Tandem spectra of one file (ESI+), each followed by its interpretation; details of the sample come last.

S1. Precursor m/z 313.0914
ABUNDANT: m/z 151.0390 [C8H7O3+ (loss of C6H10O5)]
LESS ABUNDANT: m/z 81.0704 [C6H9+], 111.0444 [C6H7O2+], 125.0598 [C7H9O2+ (loss of C7H8O6)], 125.0964, 152.0423, 169.0495 [C8H9O4+ (loss of C6H8O4)], 267.1702
LOW ABUNDANCE: m/z 85.0290 [C4H5O2+], 95.0860 [C7H11+]
Assignment: Ion formula C14H17O8+; adduct and structure open. Elutes at 3.2 min.

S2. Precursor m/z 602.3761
ABUNDANT: m/z 89.0602 [C4H9O2+], 215.1276 [C11H19O4+]
LESS ABUNDANT: m/z 87.0445 [C4H7O2+], 125.0962, 133.0859, 216.1309, 259.1537 [C13H23O5+], 303.1797 [C15H27O6+], 347.2055, 567.3367 [C27H51O12+ (loss of H2O + NH3)]
Assignment: Likely formula C27H52O13 ([M+NH4]+, ion C27H56NO13+). Elutes at 3.5 min.
Chance of each structure for C27H52O13 [M+NH4]+: 15% O=C(O)CCCCCCCC(=O)OCCOCCOCCOCCOCCOCCOCCOCCOCCO (in silico); 7% O=C(CCCCCCCC(=O)OCCOCCOCCOCCOCCO)OCCOCCOCCOCCO (in silico); 78% not listed

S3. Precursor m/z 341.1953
ABUNDANT: m/z 81.0704 [C6H9+], 93.0703 [C7H9+], 95.0870, 99.0444 [C5H7O2+], 107.0859 [C8H11+], 119.0341 [C4H7O4+], 119.0857 [C9H11+], 137.0596 [C8H9O2+], 181.0493 [C9H9O4+ (loss of C9H20O2)], 341.1953 [C18H29O6+ (precursor)]
Assignment: Ion formula C18H29O6+; adduct and structure open. Elutes at 3.5 min.

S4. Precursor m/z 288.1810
ABUNDANT: m/z 100.0760 [C5H10NO+ (loss of C9H16O4)], 118.0864 [C5H12NO2+ (loss of C9H14O3)], 171.1164 [C13H15+ (loss of CH11NO5)], 207.1377 [C13H19O2+ (loss of CH7NO3)], 217.1223 [C14H17O2+ (loss of H9NO3)], 235.1326 [C14H19O3+ (loss of 2 H2O + NH3)], 270.1698 [C14H24NO4+ (loss of H2O)]
LESS ABUNDANT: m/z 93.0703 [C7H9+ (loss of C7H17NO5)], 147.1167 [C11H15+ (loss of C3H11NO5)], 189.1300
Assignment: Best ion formula, uncertain: C14H26NO5+. Elutes at 3.5 min.

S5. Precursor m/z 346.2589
ABUNDANT: m/z 76.0399 [C2H6NO2+], 81.0704 [C6H9+], 85.0289 [C4H5O2+], 95.0859 [C7H11+], 107.0858 [C8H11+], 109.1014 [C8H13+], 125.0962, 293.2105 [C18H29O3+ (loss of 2 H2O + NH3)], 310.2372 [C18H32NO3+ (loss of 2 H2O)], 311.2271
Assignment: Likely formula C18H35NO5 ([M+H]+, ion C18H36NO5+). Elutes at 3.5 min.

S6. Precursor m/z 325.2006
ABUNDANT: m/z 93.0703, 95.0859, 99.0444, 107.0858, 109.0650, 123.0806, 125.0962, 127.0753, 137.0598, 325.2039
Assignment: Unassigned. Elutes at 3.1 min.

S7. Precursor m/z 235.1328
ABUNDANT: m/z 93.0703 [C7H9+ (loss of C7H10O3)], 171.1166 [C13H15+ (loss of CH2O2 + H2O)], 189.1271 [C13H17O+ (loss of CH2O2)], 217.1221 [C14H17O2+ (loss of H2O)], 235.1322 [C14H19O3+ (precursor)]
LESS ABUNDANT: m/z 79.0547 [C6H7+ (loss of C8H12O3)], 107.0858 [C8H11+ (loss of C6H8O3)], 129.0698 [C10H9+ (loss of C4H10O3)], 137.0596 [C8H9O2+ (loss of C6H10O)], 142.1225
Assignment: Ion formula C14H19O3+; adduct and structure open. Co-elutes with S4, which gives this ion as a fragment: possibly formed in the source. Elutes at 3.4 min.

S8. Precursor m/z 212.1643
ABUNDANT: m/z 81.0704 [C6H9+ (loss of C6H13NO2)], 83.0861 [C6H11+ (loss of C6H11NO2)], 107.0858 [C8H11+ (loss of C4H11NO2)], 121.1012 [C9H13+ (loss of C3H9NO2)], 137.0960 [C9H13O+ (loss of C3H9NO)], 149.1323 [C11H17+ (loss of CH5NO2)], 153.0909 [C9H13O2+ (loss of C3H9N)], 166.1589 [C11H20N+ (loss of CH2O2)], 169.0859, 212.1642 [C12H22NO2+ (precursor)]
Assignment: Ion formula C12H22NO2+; adduct and structure open. Elutes at 3.5 min.

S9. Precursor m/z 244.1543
ABUNDANT: m/z 95.0859 [C7H11+ (loss of C5H11NO4)], 155.1065 [C9H15O2+ (loss of C3H7NO2)]
LESS ABUNDANT: m/z 90.0554 [C3H8NO2+ (loss of C9H14O2)], 93.0703 [C7H9+ (loss of C5H13NO4)], 97.1016 [C7H13+ (loss of C5H9NO4)], 109.1014 [C8H13+ (loss of C4H9NO4)], 119.0857 [C9H11+ (loss of C3H11NO4)], 125.0961, 137.0960 [C9H13O+ (loss of C3H9NO3)], 156.1099
Assignment: Ion formula C12H22NO4+; adduct and structure open. Elutes at 3.2 min.

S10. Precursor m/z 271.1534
ABUNDANT: m/z 93.0703 [C7H9+ (loss of C7H14O5)], 147.1167 [C11H15+ (loss of C3H8O5)], 171.1166 [C13H15+ (loss of CH8O5)], 189.1272 [C13H17O+ (loss of CH6O4)], 207.1378 [C13H19O2+ (loss of CH2O2 + H2O)], 217.1226 [C14H17O2+ (loss of 3 H2O)], 235.1325 [C14H19O3+ (loss of 2 H2O)]
LESS ABUNDANT: m/z 79.0548 [C6H7+ (loss of C8H16O5)], 81.0704 [C6H9+ (loss of C8H14O5)], 172.1199
Assignment: Likely formula C14H22O5 ([M+H]+, ion C14H23O5+). Elutes at 3.4 min.

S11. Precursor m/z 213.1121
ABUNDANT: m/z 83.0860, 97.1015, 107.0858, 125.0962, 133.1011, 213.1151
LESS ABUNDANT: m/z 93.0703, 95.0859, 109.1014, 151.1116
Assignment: Not annotated. Elutes at 3.1 min.

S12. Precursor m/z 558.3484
ABUNDANT: m/z 89.0602 [C4H9O2+], 215.1276 [C11H19O4+]
LESS ABUNDANT: m/z 125.0962, 133.0859, 216.1309, 259.1536 [C13H23O5+], 303.1797 [C15H27O6+], 523.3109 [C25H47O11+ (loss of H2O + NH3)]
LOW ABUNDANCE: m/z 87.0446 [C4H7O2+], 347.2060
Assignment: Likely formula C25H48O12 ([M+NH4]+, ion C25H52NO12+). Elutes at 3.5 min.
Chance of each structure for C25H48O12 [M+NH4]+: 9% O=C(O)CCCCCCCC(=O)OCCOCCOCCOCCOCCOCCOCCOCCO (in silico); 4% O=C(CCCCCCCC(=O)OCCOCCOCCOCCO)OCCOCCOCCOCCO (in silico); 87% not listed

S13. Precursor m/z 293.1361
ABUNDANT: m/z 293.1360 [C14H22NaO5+ (precursor)]
LESS ABUNDANT: m/z 95.0869, 107.0858 [C8H11+ (loss of C6H11NaO5)], 123.0805 [C8H11O+ (loss of C6H11NaO4)], 125.0961, 127.1118 [C8H15O+ (loss of C6H7NaO4)], 209.1169 [C12H17O3+ (loss of C2H5NaO2)], 211.0750, 237.0905, 277.1214
Assignment: Ion formula C14H22NaO5+; adduct and structure open. Another ion of the same compound would help confirm this. Elutes at 3.4 min.

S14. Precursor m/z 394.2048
ABUNDANT: m/z 99.0444 [C5H7O2+], 107.0858 [C8H11+], 109.0650 [C7H9O+], 125.0962, 153.0910 [C9H13O2+], 213.1150 [C14H15NO+•], 227.1271 [C12H19O4+ (loss of C5H13NO5)], 231.1259 [C14H17NO2+•], 245.1419 [C15H19NO2+•], 359.1699 [C17H27O8+ (loss of H2O + NH3)]
Assignment: Ion formula C17H32NO9+; adduct and structure open. Elutes at 3.2 min.

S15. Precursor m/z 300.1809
ABUNDANT: m/z 99.0444 [C5H7O2+], 101.0601 [C5H9O2+ (loss of C10H17NO3)], 107.0494 [C7H7O+ (loss of C8H19NO4)], 137.0961 [C9H13O+ (loss of C6H13NO4)], 183.1014 [C10H15O3+ (loss of C5H11NO2)], 205.1219 [C13H17O2+ (loss of C2H9NO3)], 223.1324 [C13H19O3+ (loss of C2H7NO2)], 247.1326 [C15H19O3+ (loss of 2 H2O + NH3)], 265.1429 [C15H21O4+ (loss of H2O + NH3)], 283.1531 [C15H23O5+ (loss of NH3)]
Assignment: Likely formula C15H22O5 ([M+NH4]+, ion C15H26NO5+). Elutes at 3.1 min.

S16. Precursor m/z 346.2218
ABUNDANT: m/z 111.0442 [C6H7O2+], 129.0546 [C6H9O3+], 143.0702 [C7H11O3+], 154.1224 [C9H16NO+ (loss of C8H16O5)], 193.1586 [C13H21O+ (loss of C4H11NO5)], 201.1118 [C10H17O4+ (loss of C7H15NO2)], 211.1689 [C13H23O2+ (loss of C4H9NO4)], 226.1798 [C13H24NO2+ (loss of C4H8O4)], 293.2104, 311.2209
Assignment: Ion formula C17H32NO6+; adduct and structure open. Elutes at 3.4 min.

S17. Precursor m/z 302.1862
ABUNDANT: m/z 258.1960 [C16H24N3+ (loss of CO2)]
LESS ABUNDANT: m/z 94.0655 [C6H8N+], 95.0607 [C5H7N2+], 137.0596 [C8H9O2+ (loss of C9H15N3)], 164.1432 [C11H18N+ (loss of C6H6N2O2)], 176.1182 [C10H14N3+ (loss of C7H10O2)], 176.1427, 188.1180 [C11H14N3+ (loss of C6H10O2)], 259.1992, 302.1853 [C17H24N3O2+ (precursor)]
Assignment: C17H24N3O2+ fits the precursor and fragments; [M+H]+ of C17H23N3O2. Structure not assigned. Elutes at 3.3 min.

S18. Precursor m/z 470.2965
ABUNDANT: m/z 215.1276 [C11H19O4+]
LESS ABUNDANT: m/z 89.0602 [C4H9O2+], 125.0961, 133.0859, 216.1309, 259.1534, 303.1795, 435.2587 [C21H39O9+ (loss of H2O + NH3)]
LOW ABUNDANCE: m/z 97.1015, 436.2631
Assignment: Likely formula C21H40O10 ([M+NH4]+, ion C21H44NO10+). Elutes at 3.4 min.
Chance of each structure for C21H40O10 [M+NH4]+: 19% O=C(O)CCCCCCCC(=O)OCCOCCOCCOCCOCCOCCO (in silico); 81% not listed

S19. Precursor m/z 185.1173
ABUNDANT: m/z 79.0548 [C6H7+ (loss of C4H10O3)], 81.0704 [C6H9+ (loss of C4H8O3)], 93.0703 [C7H9+ (loss of C3H8O3)], 95.0859 [C7H11+ (loss of C3H6O3)], 97.0651 [C6H9O+ (loss of C4H8O2)], 97.1015 [C7H13+ (loss of C3H4O3)], 121.1013 [C9H13+ (loss of CH2O2 + H2O)], 139.1116 [C9H15O+ (loss of CH2O2)]
LESS ABUNDANT: m/z 83.0496 [C5H7O+ (loss of C5H10O2)], 111.1170 [C8H15+ (loss of C2H2O3)]
Assignment: Likely formula C10H16O3 ([M+H]+, ion C10H17O3+). Elutes at 3.2 min.

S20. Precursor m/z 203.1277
ABUNDANT: m/z 81.0704 [C6H9+ (loss of C4H10O4)], 121.1013 [C9H13+ (loss of CH6O4)], 139.1116 [C9H15O+ (loss of CH2O2 + H2O)], 203.1274 [C10H19O4+ (precursor)]
LESS ABUNDANT: m/z 93.0703 [C7H9+ (loss of C3H10O4)], 95.0859 [C7H11+ (loss of C3H8O4)], 97.0652 [C6H9O+ (loss of C4H10O3)], 97.1015 [C7H13+ (loss of C3H6O4)], 111.1170 [C8H15+ (loss of C2H4O4)], 140.1149
Assignment: Likely formula C10H18O4 ([M+H]+, ion C10H19O4+). Elutes at 3.3 min.
Chance of each structure for C10H18O4 [M+H]+: 39% Sebacic acid, O=C(O)CCCCCCCCC(=O)O; 61% not listed

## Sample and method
Source given for the study: environmental samples
Acquired on: Q Exactive
Study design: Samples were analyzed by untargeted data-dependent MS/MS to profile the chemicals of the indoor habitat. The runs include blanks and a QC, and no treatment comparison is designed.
Sample metadata: extract: 50% ethanol swab; material: surface swab; setting: roommates apartment
Project: MS Human Habitat Group 4
